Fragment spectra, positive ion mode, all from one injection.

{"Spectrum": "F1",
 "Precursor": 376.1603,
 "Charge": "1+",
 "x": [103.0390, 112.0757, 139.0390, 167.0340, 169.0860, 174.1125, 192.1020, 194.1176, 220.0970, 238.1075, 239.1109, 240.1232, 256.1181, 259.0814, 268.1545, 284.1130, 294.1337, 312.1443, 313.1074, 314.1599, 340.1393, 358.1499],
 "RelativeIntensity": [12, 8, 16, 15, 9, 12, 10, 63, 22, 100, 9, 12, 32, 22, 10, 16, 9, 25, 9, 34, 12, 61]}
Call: The ion is C16H26NO9+. Likely class: Carboxylic acids and derivatives. Eluted at 136 s.

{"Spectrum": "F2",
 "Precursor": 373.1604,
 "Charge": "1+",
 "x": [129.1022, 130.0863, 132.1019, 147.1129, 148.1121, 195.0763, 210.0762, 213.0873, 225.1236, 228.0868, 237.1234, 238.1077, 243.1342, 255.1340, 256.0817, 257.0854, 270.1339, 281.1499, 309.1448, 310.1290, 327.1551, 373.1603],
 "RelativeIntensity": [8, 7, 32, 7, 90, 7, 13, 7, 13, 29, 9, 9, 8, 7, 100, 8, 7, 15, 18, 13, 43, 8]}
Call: Best ion formula, uncertain: C16H25N2O8+. Eluted at 137 s.

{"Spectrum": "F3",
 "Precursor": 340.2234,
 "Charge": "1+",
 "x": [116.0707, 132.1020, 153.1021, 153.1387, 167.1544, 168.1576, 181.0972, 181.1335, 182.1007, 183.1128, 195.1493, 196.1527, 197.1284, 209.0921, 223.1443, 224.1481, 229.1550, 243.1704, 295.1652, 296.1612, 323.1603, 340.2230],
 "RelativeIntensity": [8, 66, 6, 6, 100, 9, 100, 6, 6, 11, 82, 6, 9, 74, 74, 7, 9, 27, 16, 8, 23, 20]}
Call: Main product ions: 209.0921 C10H13N2O3+, 195.1493 C11H19N2O+, 181.0972 C9H13N2O2+, 167.1544 C10H19N2+. Likely formula C17H29N3O4 ([M+H]+, ion C17H30N3O4+). Eluted at 137 s.

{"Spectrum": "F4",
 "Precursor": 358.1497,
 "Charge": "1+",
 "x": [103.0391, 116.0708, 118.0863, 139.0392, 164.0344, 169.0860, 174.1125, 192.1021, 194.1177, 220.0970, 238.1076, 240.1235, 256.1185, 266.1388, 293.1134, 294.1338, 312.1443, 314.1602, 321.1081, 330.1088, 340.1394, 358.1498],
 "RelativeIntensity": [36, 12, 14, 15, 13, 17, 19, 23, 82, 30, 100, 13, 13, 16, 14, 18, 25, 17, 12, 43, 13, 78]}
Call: Fragments: 238.1076 C12H16NO4+, 220.0970 C12H14NO3+, 194.1177 C11H16NO2+, 103.0391 C4H7O3+. The ion is C16H24NO8+. Eluted at 138 s.

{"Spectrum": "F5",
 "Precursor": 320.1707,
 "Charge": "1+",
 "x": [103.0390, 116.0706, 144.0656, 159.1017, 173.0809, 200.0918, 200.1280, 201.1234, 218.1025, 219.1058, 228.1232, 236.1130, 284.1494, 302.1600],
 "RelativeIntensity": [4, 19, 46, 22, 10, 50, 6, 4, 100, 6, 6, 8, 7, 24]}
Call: Fragment formulas: 302.1600 C14H24NO6+, 218.1025 C9H16NO5+, 200.0918 C9H14NO4+, 159.1017 C8H15O3+, 144.0656 C6H10NO3+, 116.0706 C5H10NO2+. Likely formula C14H25NO7 ([M+H]+, ion C14H26NO7+). Eluted at 138 s.

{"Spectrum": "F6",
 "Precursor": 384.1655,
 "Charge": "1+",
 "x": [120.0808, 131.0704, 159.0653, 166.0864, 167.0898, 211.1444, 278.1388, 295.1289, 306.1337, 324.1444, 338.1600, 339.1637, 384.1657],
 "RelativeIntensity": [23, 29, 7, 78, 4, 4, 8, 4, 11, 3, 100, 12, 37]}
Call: The ion is C18H26NO8+. Eluted at 138 s.

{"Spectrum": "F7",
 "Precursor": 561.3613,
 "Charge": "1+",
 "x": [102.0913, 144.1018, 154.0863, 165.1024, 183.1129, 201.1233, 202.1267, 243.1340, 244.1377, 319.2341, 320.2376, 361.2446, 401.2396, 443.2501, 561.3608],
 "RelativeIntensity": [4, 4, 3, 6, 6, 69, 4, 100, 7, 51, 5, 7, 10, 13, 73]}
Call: Assigned ions: 443.2501 C20H35N4O7+, 401.2396 C18H33N4O6+, 361.2446 C16H33N4O5+, 319.2341 C14H31N4O4+, 243.1340 C11H19N2O4+, 201.1233 C9H17N2O3+. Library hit: deferoxamine; C25H48N6O8; [M+H]+; CC(=O)N(O)CCCCCNC(=O)CCC(=O)N(O)CCCCCNC(=O)CCC(=O)N(O)CCCCCN. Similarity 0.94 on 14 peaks. Eluted at 139 s.

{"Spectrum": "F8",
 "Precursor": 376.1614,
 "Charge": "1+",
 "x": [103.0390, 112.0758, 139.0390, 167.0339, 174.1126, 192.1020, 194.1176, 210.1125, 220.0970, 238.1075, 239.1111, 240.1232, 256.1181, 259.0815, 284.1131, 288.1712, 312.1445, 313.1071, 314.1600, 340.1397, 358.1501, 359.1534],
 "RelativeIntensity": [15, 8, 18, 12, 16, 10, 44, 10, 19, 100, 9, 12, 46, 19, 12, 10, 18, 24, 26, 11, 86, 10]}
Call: Fragment formulas: 358.1501 C16H24NO8+, 256.1181 C12H18NO5+, 238.1075 C12H16NO4+, 194.1176 C11H16NO2+. Likely formula C16H25NO9 ([M+H]+, ion C16H26NO9+). Eluted at 141 s.

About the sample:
Sample origin: Actinobacteria bacterium OV320
Mass spectrometer: Q Exactive
This injection: medium: R2A; material: culture supernatant; extract: methanol-water (1:1); strain: Actinobacteria bacterium OV320; method: C18 reverse phase, positive mode, Q Exactive
Data set: Populus trees 153 microbial isolates
